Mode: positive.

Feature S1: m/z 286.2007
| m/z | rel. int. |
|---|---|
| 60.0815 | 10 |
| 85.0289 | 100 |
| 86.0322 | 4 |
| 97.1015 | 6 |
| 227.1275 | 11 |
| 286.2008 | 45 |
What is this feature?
Composition C15H28NO4+; not identified further. Likely class: Fatty Acyls. Eluted at 3.1 min.
Peak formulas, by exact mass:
  60.0815 C3H10N+
  85.0289 C4H5O2+
  97.1015 C7H13+
  227.1275 C12H19O4+ (loss of C3H9N)
  286.2008 precursor

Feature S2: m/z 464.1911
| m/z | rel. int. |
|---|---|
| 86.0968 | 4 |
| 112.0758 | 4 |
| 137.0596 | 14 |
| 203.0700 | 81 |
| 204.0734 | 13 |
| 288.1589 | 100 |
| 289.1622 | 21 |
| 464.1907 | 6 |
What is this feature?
C23H30NO9+; most likely C23H29NO9 as [M+H]+. No structure assigned. Likely class: Organooxygen compounds. Eluted at 3.3 min.
Structure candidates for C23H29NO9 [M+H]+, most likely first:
  0.21 COc1cc(C=CC=CC(=O)N2CCCCC2)ccc1OC1OC(C(=O)O)C(O)C(O)C1O (in silico)
  0.03 COc1ccc(C=CC=CC(=O)N2CCCCC2)cc1OC1OC(C(=O)O)C(O)C(O)C1O (in silico)
  0.76 none of these
Peak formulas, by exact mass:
  112.0758 C6H10NO+
  137.0596 C8H9O2+
  203.0700 C12H11O3+
  288.1589 C17H22NO3+
  464.1907 precursor

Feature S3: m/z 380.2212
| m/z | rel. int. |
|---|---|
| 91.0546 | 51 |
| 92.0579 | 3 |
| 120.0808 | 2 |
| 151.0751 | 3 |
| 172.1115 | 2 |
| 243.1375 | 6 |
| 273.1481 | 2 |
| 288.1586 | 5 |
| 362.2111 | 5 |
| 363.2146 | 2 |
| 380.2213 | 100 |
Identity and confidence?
C24H29NO3, seen as [M+H]+. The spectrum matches donepezil, COc1cc2c(cc1OC)C(=O)C(CC1CCN(Cc3ccccc3)CC1)C2 (MSI level 2). Class: Organoheterocyclic compounds / Piperidines. Eluted at 3.3 min.
Peak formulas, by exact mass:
  91.0546 C7H7+ benzyl/tropylium
  120.0808 C8H10N+
  151.0751 C9H11O2+
  172.1115 C12H14N+
  243.1375 C16H19O2+
  273.1481 C17H21O3+
  288.1586 C17H22NO3+ (piece *N1CCC(CC2Cc3cc(OC)c(OC)cc3C2=O)CC1)
  362.2111 C24H28NO2+ (loss of H2O)
  380.2213 precursor

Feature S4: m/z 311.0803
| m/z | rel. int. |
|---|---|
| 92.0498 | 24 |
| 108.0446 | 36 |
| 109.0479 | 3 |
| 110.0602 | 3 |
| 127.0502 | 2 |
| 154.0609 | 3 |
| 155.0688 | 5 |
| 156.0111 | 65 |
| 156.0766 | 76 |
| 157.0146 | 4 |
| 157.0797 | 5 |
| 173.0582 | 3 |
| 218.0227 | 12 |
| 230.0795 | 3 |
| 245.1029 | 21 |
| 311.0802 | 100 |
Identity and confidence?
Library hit: Sulfadimethoxine; C12H14N4O4S; [M+H]+; c1(N)ccc(S(=O)(=O)Nc2cc(OC)nc(OC)n2)cc1. The spectrum does not separate it from Sulfadoxine (COc1ncnc(NS(=O)(=O)c2ccc(N)cc2)c1OC). Belongs to Benzenoids > Benzene and substituted derivatives. Eluted at 3.3 min.
Peak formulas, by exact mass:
  92.0498 C6H6N+
  108.0446 C6H6NO+
  110.0602 C6H8NO+
  127.0502 C5H7N2O2+
  154.0609 C6H8N3O2+
  156.0111 C6H6NO2S+
  156.0766 C6H10N3O2+
  218.0227 C6H8N3O4S+ (loss of C6H7N)
  245.1029 C12H13N4O2+ (loss of H2O2S)
  311.0802 precursor

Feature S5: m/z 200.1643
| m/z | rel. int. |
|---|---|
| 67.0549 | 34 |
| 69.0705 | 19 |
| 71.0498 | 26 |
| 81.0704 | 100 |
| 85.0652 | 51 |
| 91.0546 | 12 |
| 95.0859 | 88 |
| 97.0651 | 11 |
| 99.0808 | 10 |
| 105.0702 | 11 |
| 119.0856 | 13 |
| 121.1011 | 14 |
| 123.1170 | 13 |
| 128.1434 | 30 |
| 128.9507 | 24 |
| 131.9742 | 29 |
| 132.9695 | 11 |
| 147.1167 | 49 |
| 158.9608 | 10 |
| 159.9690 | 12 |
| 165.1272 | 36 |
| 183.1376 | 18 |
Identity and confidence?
Composition C11H22NO2+; not identified further. Eluted at 3.4 min.
Peak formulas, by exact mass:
  67.0549 C5H7+
  69.0705 C5H9+
  71.0498 C4H7O+
  81.0704 C6H9+
  85.0652 C5H9O+
  91.0546 C7H7+
  95.0859 C7H11+
  97.0651 C6H9O+
  99.0808 C6H11O+
  105.0702 C8H9+ (loss of C3H13NO2)
  119.0856 C9H11+ (loss of C2H11NO2)
  121.1011 C9H13+ (loss of C2H9NO2)
  123.1170 C9H15+ (loss of C2H7NO2)
  147.1167 C11H15+ (loss of 2 H2O + NH3)
  165.1272 C11H17O+ (loss of H2O + NH3)
  183.1376 C11H19O2+ (loss of NH3)

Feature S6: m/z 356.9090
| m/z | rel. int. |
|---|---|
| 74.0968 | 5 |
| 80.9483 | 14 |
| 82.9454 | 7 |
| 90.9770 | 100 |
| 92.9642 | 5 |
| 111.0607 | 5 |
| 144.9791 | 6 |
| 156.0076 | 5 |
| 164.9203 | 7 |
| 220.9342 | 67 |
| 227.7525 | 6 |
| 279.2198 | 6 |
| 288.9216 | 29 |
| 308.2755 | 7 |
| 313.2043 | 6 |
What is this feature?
Unassigned. Eluted at 3.4 min.

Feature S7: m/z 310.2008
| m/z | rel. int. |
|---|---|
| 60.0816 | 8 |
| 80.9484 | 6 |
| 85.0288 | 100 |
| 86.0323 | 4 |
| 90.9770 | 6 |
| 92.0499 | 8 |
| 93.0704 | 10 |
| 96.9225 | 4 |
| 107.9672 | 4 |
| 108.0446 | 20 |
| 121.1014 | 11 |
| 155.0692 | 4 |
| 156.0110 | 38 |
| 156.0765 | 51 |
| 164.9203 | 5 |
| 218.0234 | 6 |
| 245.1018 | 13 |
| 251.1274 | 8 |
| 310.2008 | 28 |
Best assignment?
CAR 10:3, C17H27NO4, [M+H]+; acylcarnitine by its class-specific fragments. Eluted at 3.5 min.
Peak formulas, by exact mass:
  60.0816 C3H10N+
  85.0288 C4H5O2+
  92.0499 C6H6N+
  93.0704 C7H9+
  108.0446 C6H6NO+
  121.1014 C9H13+
  251.1274 C14H19O4+ (loss of C3H9N)
  310.2008 precursor

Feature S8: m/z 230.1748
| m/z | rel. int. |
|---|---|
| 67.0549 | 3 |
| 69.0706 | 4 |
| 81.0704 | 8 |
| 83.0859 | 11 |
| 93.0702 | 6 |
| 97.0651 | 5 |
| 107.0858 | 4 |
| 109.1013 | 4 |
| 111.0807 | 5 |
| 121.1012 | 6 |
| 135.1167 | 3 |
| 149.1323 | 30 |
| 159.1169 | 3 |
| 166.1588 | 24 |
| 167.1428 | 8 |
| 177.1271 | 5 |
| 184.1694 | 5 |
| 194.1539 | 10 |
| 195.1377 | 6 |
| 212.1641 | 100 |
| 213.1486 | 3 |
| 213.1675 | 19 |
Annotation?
C12H24NO3+; most likely C12H23NO3 as [M+H]+. No structure assigned. Likely class: Fatty Acyls. Eluted at 3.5 min.
Structure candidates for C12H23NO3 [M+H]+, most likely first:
  0.21 12-amino-12-oxododecanoic acid, NC(=O)CCCCCCCCCCC(=O)O (in silico)
  0.79 none of these
Peak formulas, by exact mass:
  69.0706 C5H9+
  81.0704 C6H9+
  83.0859 C6H11+
  93.0702 C7H9+
  97.0651 C6H9O+
  111.0807 C7H11O+
  121.1012 C9H13+
  149.1323 C11H17+ (loss of CH7NO3)
  166.1588 C11H20N+ (loss of CH2O2 + H2O)
  167.1428 C11H19O+ (loss of CH5NO2)
  177.1271 C12H17O+ (loss of 2 H2O + NH3)
  184.1694 C11H22NO+ (loss of CH2O2)
  194.1539 C12H20NO+ (loss of 2 H2O)
  195.1377 C12H19O2+ (loss of H2O + NH3)
  212.1641 C12H22NO2+ (loss of H2O)

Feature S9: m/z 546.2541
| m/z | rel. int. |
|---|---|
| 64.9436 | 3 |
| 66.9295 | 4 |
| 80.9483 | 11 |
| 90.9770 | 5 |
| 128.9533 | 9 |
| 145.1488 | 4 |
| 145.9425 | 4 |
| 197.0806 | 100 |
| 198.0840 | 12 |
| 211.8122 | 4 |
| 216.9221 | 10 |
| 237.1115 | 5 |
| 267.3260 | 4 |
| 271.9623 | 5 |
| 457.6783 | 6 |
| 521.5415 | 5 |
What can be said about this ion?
Unknown. Eluted at 3.6 min.

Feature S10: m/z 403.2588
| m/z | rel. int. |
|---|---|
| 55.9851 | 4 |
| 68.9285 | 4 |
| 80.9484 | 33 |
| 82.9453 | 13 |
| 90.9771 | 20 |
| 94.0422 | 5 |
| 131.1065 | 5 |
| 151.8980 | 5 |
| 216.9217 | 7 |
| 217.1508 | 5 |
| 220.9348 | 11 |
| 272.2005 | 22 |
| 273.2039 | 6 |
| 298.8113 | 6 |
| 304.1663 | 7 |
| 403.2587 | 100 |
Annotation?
No annotation. Eluted at 3.6 min.

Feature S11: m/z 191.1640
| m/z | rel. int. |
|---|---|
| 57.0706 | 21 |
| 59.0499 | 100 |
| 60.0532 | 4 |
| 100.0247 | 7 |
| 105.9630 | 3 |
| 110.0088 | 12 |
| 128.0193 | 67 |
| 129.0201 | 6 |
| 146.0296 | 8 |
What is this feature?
C10H23O3+; most likely C10H22O3 as [M+H]+. No structure assigned. Likely class: Organooxygen compounds. Eluted at 3.6 min.
Structure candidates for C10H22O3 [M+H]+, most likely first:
  0.27 1-(1-butoxypropan-2-yloxy)propan-2-ol, CCCCOCC(C)OCC(C)O
  0.05 2-(2-butoxypropoxy)propan-1-ol, CCCCOC(C)COC(C)CO
  0.03 3-(3-butoxypropoxy)propan-1-ol, CCCCOCCCOCCCO (in silico)
  0.03 1-(2-butoxypropoxy)propan-2-ol, CCCCOC(C)COCC(C)O
  0.62 none of these
Peak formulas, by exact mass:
  57.0706 C4H9+
  59.0499 C3H7O+

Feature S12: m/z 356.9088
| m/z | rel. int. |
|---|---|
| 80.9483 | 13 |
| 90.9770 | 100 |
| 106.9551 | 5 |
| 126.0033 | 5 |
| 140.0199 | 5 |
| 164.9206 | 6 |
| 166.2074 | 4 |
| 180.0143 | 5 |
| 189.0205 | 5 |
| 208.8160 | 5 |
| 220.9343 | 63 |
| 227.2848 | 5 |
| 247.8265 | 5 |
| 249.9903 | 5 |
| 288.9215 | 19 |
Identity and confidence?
No confident match or formula. Eluted at 3.7 min.

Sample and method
Source: Homo sapiens
Mass spectrometer: Q Exactive
Material: blood plasma
Project: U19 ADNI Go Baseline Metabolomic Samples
